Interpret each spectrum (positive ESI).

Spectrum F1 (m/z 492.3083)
peak 61.0395 2
peak 104.1071 95 C5H14NO+
peak 105.1060 2
peak 124.9973 4
peak 169.1183 2
peak 184.0730 100 C5H15NO4P+
peak 185.0731 4
peak 207.0980 3
peak 219.1743 3
peak 324.1579 2
peak 428.8323 2
peak 433.2104 3
peak 439.3098 2
peak 448.2211 2
peak 459.8571 3
peak 473.2066 2
peak 474.2949 15 C24H45NO6P+ (H2O lost)
peak 492.3067 84 C24H47NO7P+ precursor
What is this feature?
LPC 16:2, C24H46NO7P, [M+H]+; lysophosphatidylcholine by its class-specific fragments.

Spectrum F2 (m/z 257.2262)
peak 55.0543 23 C4H7+
peak 67.0547 38 C5H7+ (C14H22 lost)
peak 81.0699 100 C6H9+ (C13H20 lost)
peak 83.0854 51 C6H11+ (C13H18 lost)
peak 93.0694 87 C7H9+ (C12H20 lost)
peak 95.0862 69 C7H11+ (C12H18 lost)
peak 105.0699 56 C8H9+ (C11H20 lost)
peak 107.0851 74 C8H11+ (C11H18 lost)
peak 109.1004 53 C8H13+ (C11H16 lost)
peak 121.1010 22 C9H13+ (C10H16 lost)
peak 133.1004 37 C10H13+ (C9H16 lost)
peak 135.1166 77 C10H15+ (C9H14 lost)
peak 147.1156 57 C11H15+ (C8H14 lost)
peak 149.1311 39 C11H17+ (C8H12 lost)
peak 161.1313 87 C12H17+ (C7H12 lost)
peak 163.1463 23
peak 175.1471 32 C13H19+ (C6H10 lost)
peak 257.2245 62 C19H29+ precursor
Identity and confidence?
The ion is C19H29+. Likely class: Steroids and steroid derivatives.
Chance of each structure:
  Androstane-3,17-diol, CC12CCC3C(CCC4CC(O)CCC43C)C1CCC2O as [M+H-2H2O]+, p=17%
  CC12CCCC1C1CC=C3CC(O)CCC3(C)C1CC2 as [M+H-H2O]+, p=9%
  CC12CCCC=C1CCC1C2CCC2(C)C(O)CCC12 as [M+H-H2O]+, p=9%
  something else, p=65%

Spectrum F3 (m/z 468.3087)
peak 60.0799 4
peak 81.0686 2
peak 86.0967 6 C5H12N+
peak 93.0704 6 C7H9+
peak 95.0855 4
peak 103.0381 2
peak 104.1069 100 C5H14NO+
peak 107.0845 3
peak 124.9974 2
peak 141.0181 20 C6H5O4+
peak 142.0181 2
peak 159.0250 2
peak 184.0724 84 C5H15NO4P+
peak 257.2255 30 C19H29+
peak 285.2407 4
peak 310.2260 2
peak 450.2959 9 C22H45NO6P+ (H2O lost)
peak 468.3078 54 C22H47NO7P+ precursor
What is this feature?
lysophosphatidylcholine; LPC 14:0; C22H46NO7P; [M+H]+.

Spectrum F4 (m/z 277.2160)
peak 55.0545 19 C4H7+
peak 67.0547 66 C5H7+
peak 69.0699 13 C5H9+
peak 79.0546 39 C6H7+ (C12H22O2 lost)
peak 81.0698 35 C6H9+ (C12H20O2 lost)
peak 83.0849 16 C6H11+ (C12H18O2 lost)
peak 93.0703 77 C7H9+ (C11H20O2 lost)
peak 95.0853 31 C7H11+ (C11H18O2 lost)
peak 105.0690 13 C8H9+ (C10H20O2 lost)
peak 107.0857 41 C8H11+ (C10H18O2 lost)
peak 109.1005 13 C8H13+ (C10H16O2 lost)
peak 119.0849 13 C9H11+ (C9H18O2 lost)
peak 121.1005 100 C9H13+ (C9H16O2 lost)
peak 133.1013 17 C10H13+ (C8H16O2 lost)
peak 135.1163 54 C10H15+ (C8H14O2 lost)
peak 149.1326 15 C11H17+ (C7H12O2 lost)
peak 259.2042 13 C18H27O+ (H2O lost)
peak 277.2142 22 C18H29O2+ precursor
What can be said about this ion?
The ion is C18H29O2+.

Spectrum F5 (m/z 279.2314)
peak 43.0548 48 C3H7+
peak 57.0704 10 C4H9+
peak 67.0544 100 C5H7+
peak 71.0853 51 C5H11+
peak 79.0551 12
peak 81.0699 90 C6H9+ (C12H22O2 lost)
peak 93.0704 17 C7H9+ (C11H22O2 lost)
peak 95.0854 94 C7H11+ (C11H20O2 lost)
peak 99.0805 29 C6H11O+ (C12H20O lost)
peak 107.0856 13 C8H11+ (C10H20O2 lost)
peak 109.1012 35 C8H13+ (C10H18O2 lost)
peak 121.0999 13
peak 123.1170 16 C9H15+ (C9H16O2 lost)
peak 133.1007 10 C10H13+ (C8H18O2 lost)
peak 135.1173 14 C10H15+ (C8H16O2 lost)
peak 137.1320 9 C10H17+ (C8H14O2 lost)
peak 147.1161 10 C11H15+ (C7H16O2 lost)
peak 173.1332 9
Best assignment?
The ion is C18H31O2+. Likely class: Fatty Acyls.

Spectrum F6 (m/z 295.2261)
peak 55.0546 25 C4H7+
peak 67.0542 35 C5H7+
peak 69.0698 27 C5H9+
peak 79.0543 30 C6H7+
peak 81.0701 77 C6H9+
peak 83.0861 37 C6H11+
peak 93.0701 62 C7H9+
peak 95.0854 56 C7H11+
peak 107.0858 21 C8H11+ (C10H20O3 lost)
peak 109.1017 21 C8H13+ (C10H18O3 lost)
peak 121.1010 100 C9H13+ (C9H18O3 lost)
peak 133.1000 30 C10H13+ (C8H18O3 lost)
peak 135.1163 81 C10H15+ (C8H16O3 lost)
peak 147.1162 42 C11H15+ (C7H16O3 lost)
peak 149.1317 26 C11H17+ (C7H14O3 lost)
peak 151.1118 22 C10H15O+ (C8H16O2 lost)
peak 241.1949 22 C18H25+ (3 H2O lost)
peak 277.2151 44 C18H29O2+ (H2O lost)
Which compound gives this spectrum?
The ion is C18H31O3+.

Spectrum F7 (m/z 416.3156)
peak 76.0398 100 C2H6NO2+
peak 81.0696 9 C6H9+
peak 85.0653 11 C5H9O+
peak 95.0861 11 C7H11+
peak 107.0849 11 C8H11+
peak 119.0843 8 C9H11+
peak 121.0984 5
peak 135.1165 7 C10H15+
peak 147.1129 5
peak 149.1339 8
peak 161.1314 11 C12H17+
peak 163.1470 4 C12H19+
peak 203.1754 6
peak 215.1795 6 C16H23+
peak 252.1569 6
peak 323.2727 49 C24H35+ (C2H7NO3 lost)
peak 341.2824 33 C24H37O+ (C2H5NO2 lost)
peak 416.3119 43 C26H42NO3+ precursor
What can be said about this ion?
The ion is C26H42NO3+. Likely class: Steroids and steroid derivatives.

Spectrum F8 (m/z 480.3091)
peak 86.0960 3
peak 99.0778 3
peak 104.1067 89 C5H14NO+
peak 124.9980 1
peak 184.0721 100 C5H15NO4P+
peak 185.0736 3
peak 245.0037 1
peak 264.0962 2
peak 287.1358 4
peak 297.2434 2
peak 319.0952 1
peak 371.2860 1
peak 403.2218 2
peak 411.9504 1
peak 417.3459 2
peak 449.0692 1
peak 462.2984 12 C23H45NO6P+ (H2O lost)
peak 480.3069 54 C23H47NO7P+ precursor
What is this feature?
Lipid: LPC 15:1 (C23H46NO7P, [M+H]+).

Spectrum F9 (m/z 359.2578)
peak 55.0543 32 C4H7+
peak 57.0338 37 C3H5O+
peak 67.0547 100 C5H7+
peak 69.0699 21 C5H9+
peak 79.0541 94 C6H7+
peak 81.0698 67 C6H9+
peak 91.0545 73 C7H7+
peak 93.0695 67 C7H9+
peak 95.0858 55 C7H11+
peak 105.0700 29 C8H9+
peak 107.0853 22 C8H11+
peak 117.0698 22 C9H9+
peak 119.0851 38 C9H11+
peak 121.1002 29 C9H13+
peak 129.0534 29 C6H9O3+
peak 129.0659 18
peak 131.0860 54 C10H11+
peak 157.1005 19 C12H13+
Best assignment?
The ion is C23H35O3+.

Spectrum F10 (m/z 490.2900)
peak 42.0199 2
peak 86.0966 9 C5H12N+
peak 101.0946 2
peak 104.1068 100 C5H14NO+
peak 105.1100 4
peak 146.9814 9 C2H5NaO4P+
peak 178.1625 2
peak 179.1049 3
peak 184.0734 4
peak 237.0472 2
peak 285.2435 3
peak 431.2159 78 C19H37NaO7P+ (C3H9N lost)
peak 431.7475 1
peak 432.2170 6
peak 449.2227 3
peak 453.0829 2
peak 459.2691 1
peak 490.2897 39 C22H46NNaO7P+ precursor
Annotation?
C22H46NO7P, seen as [M+Na]+: LPC 14:0. (lysophosphatidylcholine).

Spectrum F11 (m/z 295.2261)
peak 55.0546 23 C4H7+
peak 67.0549 52 C5H7+
peak 69.0705 33 C5H9+
peak 79.0544 29 C6H7+
peak 81.0702 62 C6H9+
peak 83.0856 44 C6H11+
peak 93.0700 36 C7H9+
peak 95.0856 46 C7H11+
peak 107.0852 34 C8H11+ (C10H20O3 lost)
peak 109.1009 21 C8H13+ (C10H18O3 lost)
peak 121.1008 94 C9H13+ (C9H18O3 lost)
peak 135.1166 100 C10H15+ (C8H16O3 lost)
peak 147.1163 35 C11H15+ (C7H16O3 lost)
peak 149.1315 26 C11H17+ (C7H14O3 lost)
peak 151.1101 23
peak 161.1316 21 C12H17+ (C6H14O3 lost)
peak 259.2036 24
peak 277.2159 68 C18H29O2+ (H2O lost)
What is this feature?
The ion is C18H31O3+.

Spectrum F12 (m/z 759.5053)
peak 43.0542 1
peak 82.0645 2
peak 93.0693 2
peak 95.0857 2
peak 247.2401 7
peak 264.2669 50 C18H34N+
peak 265.2683 4
peak 282.2763 2
peak 362.2434 13 C18H37NO4P+
peak 380.2540 100 C18H39NO5P+
peak 381.2573 6
peak 759.5013 2 C36H77N2O10P2+ precursor
Which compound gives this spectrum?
The ion is C36H77N2O10P2+.

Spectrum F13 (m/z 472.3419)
peak 60.0813 22 C3H10N+
peak 67.0550 3 C5H7+
peak 79.0540 4 C6H7+
peak 81.0709 4
peak 85.0277 21 C4H5O2+
peak 86.0322 3
peak 91.0540 9 C7H7+
peak 93.0694 6 C7H9+
peak 95.0833 9
peak 107.0837 4
peak 109.1015 3 C8H13+
peak 119.0845 4 C9H11+
peak 131.0856 3 C10H11+
peak 133.1010 3 C10H13+
peak 167.0690 3 C9H11O3+
peak 171.1174 3
peak 329.2729 2
peak 472.3412 100 C29H46NO4+ precursor
Best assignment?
The ion is C29H46NO4+. Likely class: Fatty Acyls.

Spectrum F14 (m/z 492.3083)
peak 57.0701 3
peak 60.0816 4
peak 81.0700 2
peak 86.0964 10 C5H12N+
peak 104.1076 100 C5H14NO+
peak 105.1091 3
peak 184.0725 98 C5H15NO4P+
peak 209.1008 3
peak 217.1900 2
peak 257.2224 2
peak 258.1095 4
peak 258.1304 3
peak 351.1444 2
peak 415.2292 2
peak 438.3784 3
peak 457.2568 2
peak 474.2991 15
peak 492.3068 54 C24H47NO7P+ precursor
Identity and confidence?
[M+H]+ of LPC 16:2, C24H46NO7P (rule-based lipid annotation). Double-bond position and branching are not determined.

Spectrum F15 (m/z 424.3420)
peak 55.0547 6 C4H7+
peak 57.0700 3 C4H9+
peak 60.0818 18
peak 69.0702 6 C5H9+
peak 83.0859 7 C6H11+
peak 85.0282 63 C4H5O2+
peak 97.1010 6 C7H13+
peak 111.1163 5 C8H15+
peak 121.1000 3
peak 133.1010 3 C10H13+
peak 139.1086 2
peak 144.0999 8
peak 161.1332 4
peak 165.1279 3 C11H17O+
peak 263.2307 3
peak 351.1281 3
peak 357.1485 3
peak 424.3403 100 C25H46NO4+ precursor
Which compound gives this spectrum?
The ion is C25H46NO4+.

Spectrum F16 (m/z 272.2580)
peak 43.0544 3
peak 44.0501 38 C2H6N+
peak 57.0706 11 C4H9+
peak 62.0604 100 C2H8NO+
peak 67.0557 2
peak 71.0858 15 C5H11+
peak 81.0712 4
peak 85.1011 6 C6H13+ (C10H21NO2 lost)
peak 95.0853 2
peak 164.8720 13
peak 168.8688 2
peak 179.1455 2
peak 184.8606 2
peak 229.0930 2
peak 254.2440 2
peak 255.2310 6 C16H31O2+ (NH3 lost)
peak 263.1777 1
peak 272.2581 2 C16H34NO2+ precursor
Best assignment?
[M+H]+ of NAE 14:0, C16H33NO2 (rule-based lipid annotation). Branching and the place of the chain on the backbone are not determined.

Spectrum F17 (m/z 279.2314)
peak 43.0556 19
peak 57.0696 34 C4H9+
peak 67.0537 100 C5H7+
peak 69.0704 15 C5H9+
peak 71.0493 25 C4H7O+
peak 79.0535 20 C6H7+
peak 81.0696 70 C6H9+ (C12H22O2 lost)
peak 83.0869 16
peak 85.0659 19
peak 93.0716 21
peak 95.0854 94 C7H11+ (C11H20O2 lost)
peak 109.1007 50 C8H13+ (C10H18O2 lost)
peak 121.1007 38 C9H13+ (C9H18O2 lost)
peak 123.1176 53
peak 131.0840 16
peak 137.1320 19 C10H17+ (C8H14O2 lost)
peak 173.1299 17
peak 219.1735 30 C15H23O+ (C3H8O lost)
Identity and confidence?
The ion is C18H31O2+.

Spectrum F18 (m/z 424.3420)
peak 55.0554 3
peak 60.0807 19 C3H10N+
peak 81.0697 2
peak 83.0854 8 C6H11+
peak 85.0284 100 C4H5O2+
peak 99.0794 3
peak 104.1059 2
peak 105.0678 3
peak 111.1166 3
peak 144.1031 2
peak 163.1077 3
peak 175.1097 2
peak 263.2362 3
peak 269.1719 2
peak 351.1279 7
peak 371.2542 2
peak 406.1949 2
peak 424.3399 95 C25H46NO4+ precursor
What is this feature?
The ion is C25H46NO4+. Likely class: Fatty Acyls.

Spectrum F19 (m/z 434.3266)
peak 76.0395 71 C2H6NO2+
peak 85.0639 7
peak 135.1171 5
peak 149.1319 5 C11H17+
peak 158.0836 9
peak 177.1244 5
peak 189.1591 5
peak 213.1621 12
peak 241.1939 10
peak 243.2065 7
peak 281.2249 6
peak 315.2328 5
peak 323.2717 32 C24H35+ (C2H9NO4 lost)
peak 341.2825 27 C24H37O+ (C2H7NO3 lost)
peak 342.2832 7
peak 398.3019 5
peak 416.3138 100 C26H42NO3+ (H2O lost)
peak 417.3193 7
Which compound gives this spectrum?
Tentative: Glycolithocholic acid (C26H43NO4, [M+H]+), CC(CCC(=O)NCC(=O)O)C1CCC2C3CCC4CC(O)CCC4(C)C3CCC12C, or a close isomer.

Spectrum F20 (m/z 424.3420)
peak 55.0548 6 C4H7+
peak 57.0702 6 C4H9+
peak 60.0807 14 C3H10N+
peak 64.9780 2
peak 69.0696 6 C5H9+
peak 81.0689 3
peak 83.0857 8 C6H11+
peak 85.0281 86 C4H5O2+
peak 97.1010 7 C7H13+
peak 109.1021 8
peak 123.0771 2
peak 135.1174 3
peak 144.1016 3
peak 157.0485 4 C7H9O4+
peak 181.1559 5
peak 245.2247 3
peak 365.2625 3
peak 424.3407 100 C25H46NO4+ precursor
Which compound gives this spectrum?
The ion is C25H46NO4+.

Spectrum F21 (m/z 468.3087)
peak 45.0333 5 C2H5O+
peak 81.0710 3
peak 86.0965 5 C5H12N+
peak 93.0696 3
peak 104.1070 92 C5H14NO+
peak 121.1001 4
peak 131.0340 3
peak 141.0180 57 C6H5O4+
peak 147.1161 5 C11H15+
peak 159.0287 15
peak 175.1491 3
peak 177.0394 7
peak 184.0727 100 C5H15NO4P+
peak 185.0740 3
peak 257.2256 44 C19H29+
peak 285.2399 4
peak 450.2961 14 C22H45NO6P+ (H2O lost)
peak 468.3080 54 C22H47NO7P+ precursor
Annotation?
Level 3: LPC 14:0 | C22H46NO7P | [M+H]+. Branching and the place of the chain on the backbone are not determined.

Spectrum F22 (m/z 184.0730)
peak 45.0338 7 C2H5O+ (C3H10NO3P lost)
peak 51.9384 2
peak 55.9346 2
peak 56.0509 2
peak 58.0653 2
peak 60.0807 24 C3H10N+ (C2H5O4P lost)
peak 71.0731 8
peak 80.9738 2
peak 81.0700 2
peak 86.0962 100 C5H12N+ (H3PO4 lost)
peak 87.0994 3
peak 98.9841 20 H4O4P+ (C5H11N lost)
peak 104.1081 5
peak 124.9746 2
peak 124.9999 70 C2H6O4P+ (C3H9N lost)
peak 133.9110 2
peak 166.0610 6
peak 184.0723 30 C5H15NO4P+ precursor
Identity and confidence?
The ion is C5H15NO4P+.

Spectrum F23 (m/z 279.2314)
peak 55.0544 7 C4H7+
peak 67.0546 96 C5H7+
peak 69.0705 11 C5H9+
peak 79.0527 10
peak 81.0699 100 C6H9+ (C12H22O2 lost)
peak 93.0694 9 C7H9+ (C11H22O2 lost)
peak 95.0856 70 C7H11+ (C11H20O2 lost)
peak 107.0844 15 C8H11+ (C10H20O2 lost)
peak 109.1009 39 C8H13+ (C10H18O2 lost)
peak 123.1157 10 C9H15+ (C9H16O2 lost)
peak 131.0854 8 C10H11+ (C8H20O2 lost)
peak 135.1151 6
peak 137.1306 13
peak 159.1149 7
peak 163.1107 6 C11H15O+ (C7H16O lost)
peak 173.1314 8
peak 187.1466 6
peak 219.1731 14 C15H23O+ (C3H8O lost)
Annotation?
The ion is C18H31O2+. Likely class: Fatty Acyls.

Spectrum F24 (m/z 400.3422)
peak 57.0699 1
peak 60.0811 15 C3H10N+
peak 71.0858 1
peak 83.0858 2
peak 85.0285 100 C4H5O2+
peak 86.0316 2
peak 95.0853 1
peak 109.1007 1
peak 144.1016 4
peak 239.2364 4
peak 341.2675 15 C20H37O4+ (C3H9N lost)
peak 400.3409 86 C23H46NO4+ precursor
Annotation?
The ion is C23H46NO4+. Likely class: Fatty Acyls.

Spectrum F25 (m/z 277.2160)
peak 67.0543 41 C5H7+
peak 69.0703 11 C5H9+
peak 79.0541 41 C6H7+ (C12H22O2 lost)
peak 81.0698 31 C6H9+ (C12H20O2 lost)
peak 83.0856 11 C6H11+ (C12H18O2 lost)
peak 91.0544 13 C7H7+ (C11H22O2 lost)
peak 93.0694 48 C7H9+ (C11H20O2 lost)
peak 95.0856 27 C7H11+ (C11H18O2 lost)
peak 107.0852 30 C8H11+ (C10H18O2 lost)
peak 109.1013 17 C8H13+ (C10H16O2 lost)
peak 117.0693 8 C9H9+ (C9H20O2 lost)
peak 121.1007 100 C9H13+ (C9H16O2 lost)
peak 133.1001 12 C10H13+ (C8H16O2 lost)
peak 135.1162 40 C10H15+ (C8H14O2 lost)
peak 149.1323 11 C11H17+ (C7H12O2 lost)
peak 161.1313 7 C12H17+ (C6H12O2 lost)
peak 259.2054 10 C18H27O+ (H2O lost)
peak 277.2147 26 C18H29O2+ precursor
Which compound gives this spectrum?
The ion is C18H29O2+.

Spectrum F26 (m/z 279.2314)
peak 43.0546 39 C3H7+
peak 55.0554 10
peak 67.0544 84 C5H7+
peak 71.0856 48 C5H11+
peak 79.0542 13 C6H7+
peak 81.0703 87 C6H9+ (C12H22O2 lost)
peak 83.0860 18 C6H11+ (C12H20O2 lost)
peak 91.0530 14 C7H7+ (C11H24O2 lost)
peak 93.0697 16 C7H9+ (C11H22O2 lost)
peak 95.0859 100 C7H11+ (C11H20O2 lost)
peak 97.1011 13 C7H13+ (C11H18O2 lost)
peak 99.0808 25 C6H11O+ (C12H20O lost)
peak 107.0846 12 C8H11+ (C10H20O2 lost)
peak 109.1012 27 C8H13+ (C10H18O2 lost)
peak 123.1160 13 C9H15+ (C9H16O2 lost)
peak 147.1163 26 C11H15+ (C7H16O2 lost)
peak 165.1262 10 C11H17O+ (C7H14O lost)
peak 219.1725 11
What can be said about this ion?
The ion is C18H31O2+. Likely class: Fatty Acyls.

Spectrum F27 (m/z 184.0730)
peak 43.0559 1
peak 45.0340 14 C2H5O+ (C3H10NO3P lost)
peak 45.0584 2
peak 56.0511 5
peak 58.0658 1
peak 59.0720 1
peak 60.0805 16 C3H10N+ (C2H5O4P lost)
peak 71.0111 1
peak 71.0726 8
peak 80.9725 2
peak 85.0121 2
peak 86.0963 100 C5H12N+ (H3PO4 lost)
peak 97.9382 1
peak 98.9838 19 H4O4P+ (C5H11N lost)
peak 104.1074 7 C5H14NO+ (HPO3 lost)
peak 124.9996 86 C2H6O4P+ (C3H9N lost)
peak 166.0613 5
peak 184.0715 23 C5H15NO4P+ precursor
What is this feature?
The ion is C5H15NO4P+.

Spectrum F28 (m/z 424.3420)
peak 57.0692 3 C4H9+
peak 60.0814 11 C3H10N+
peak 69.0697 3 C5H9+
peak 81.0699 2 C6H9+
peak 83.0862 10 C6H11+
peak 85.0284 53 C4H5O2+
peak 107.0842 3
peak 109.1006 3 C8H13+
peak 137.1323 3 C10H17+
peak 144.1011 5 C7H14NO2+
peak 145.0635 2
peak 179.1792 3 C13H23+
peak 282.1921 2
peak 342.2735 2
peak 351.1299 2
peak 351.8332 3
peak 357.1473 2
peak 424.3404 100 C25H46NO4+ precursor
Which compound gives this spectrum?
The ion is C25H46NO4+. Likely class: Fatty Acyls.

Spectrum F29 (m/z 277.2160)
peak 55.0181 25 C3H3O+
peak 55.0546 100 C4H7+
peak 67.0549 55 C5H7+
peak 69.0693 28 C5H9+
peak 79.0549 65 C6H7+ (C12H22O2 lost)
peak 81.0699 69 C6H9+ (C12H20O2 lost)
peak 83.0852 30 C6H11+ (C12H18O2 lost)
peak 93.0695 67 C7H9+ (C11H20O2 lost)
peak 95.0858 63 C7H11+ (C11H18O2 lost)
peak 107.0847 54 C8H11+ (C10H18O2 lost)
peak 109.0646 27 C7H9O+ (C11H20O lost)
peak 109.1009 30 C8H13+ (C10H16O2 lost)
peak 123.0814 42
peak 131.0839 33
peak 133.1002 31 C10H13+ (C8H16O2 lost)
peak 159.1153 30
peak 171.1166 22
peak 277.2167 40 C18H29O2+ precursor
Identity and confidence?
The ion is C18H29O2+.

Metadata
Organism or sample type: Homo sapiens
Instrument: 6545 Q-TOF LC/MS
Dataset: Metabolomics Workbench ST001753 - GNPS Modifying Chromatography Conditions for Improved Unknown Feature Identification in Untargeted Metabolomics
Tags: GNPS
